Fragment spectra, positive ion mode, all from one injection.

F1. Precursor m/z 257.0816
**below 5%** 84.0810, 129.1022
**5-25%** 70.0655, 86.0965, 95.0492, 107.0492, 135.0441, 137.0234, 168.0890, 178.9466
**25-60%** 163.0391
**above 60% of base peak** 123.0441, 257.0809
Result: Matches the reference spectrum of Dihydrodaidzein. Formula C15H12O4, ion [M+H]+, structure O=C1c2ccc(O)cc2OCC1c1ccc(O)cc1. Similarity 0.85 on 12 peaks. RT = 38 s.
Annotated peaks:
  257.0809 C15H13O4+ (precursor)
  163.0391 C9H7O3+ (C6H6O lost)
  137.0234 C7H5O3+ (C8H8O lost)
  135.0441 C8H7O2+ (C7H6O2 lost)
  123.0441 C7H7O2+ (C8H6O2 lost)
  107.0492 C7H7O+ (C8H6O3 lost)
  95.0492 C6H7O+ (C9H6O3 lost)

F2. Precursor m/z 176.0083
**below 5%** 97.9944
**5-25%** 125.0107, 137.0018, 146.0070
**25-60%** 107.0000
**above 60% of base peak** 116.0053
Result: Unassigned. RT = 41 s

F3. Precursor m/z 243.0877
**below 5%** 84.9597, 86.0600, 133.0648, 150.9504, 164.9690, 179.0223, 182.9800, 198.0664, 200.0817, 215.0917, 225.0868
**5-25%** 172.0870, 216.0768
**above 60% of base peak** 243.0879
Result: [M+H]+ of C12H10N4O2: lumichrome, Cc1cc2nc3[nH]c(=O)[nH]c(=O)c3nc2cc1C, or an isomer much like it. Class: Pteridines and derivatives. (p = 0.91). RT = 42 s.
Annotated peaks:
  243.0879 C12H11N4O2+ (precursor)
  216.0768 C11H10N3O2+ (HCN lost)
  200.0817 C11H10N3O+ (HNCO lost)
  198.0664 C11H8N3O+ (CH3NO lost)
  172.0870 C10H10N3+ (C2HNO2 lost)
  133.0648 C9H9O+ (C3H2N4O lost)
Ranked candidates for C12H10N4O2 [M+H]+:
  lumichrome, Cc1cc2nc3[nH]c(=O)[nH]c(=O)c3nc2cc1C: 0.45
  Cc1ccc2nc3c(=O)[nH][nH]c(=O)c3nc2c1C: 0.03
  none of these: 0.52

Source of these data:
Mass spectrometer: Q Exactive
Extract: methanol-water 1:1
Medium: PBS 1x enriched with chemical compounds
Method: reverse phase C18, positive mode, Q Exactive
Run type: medium control
Setting: anaerobic
Time: 120 h
Project: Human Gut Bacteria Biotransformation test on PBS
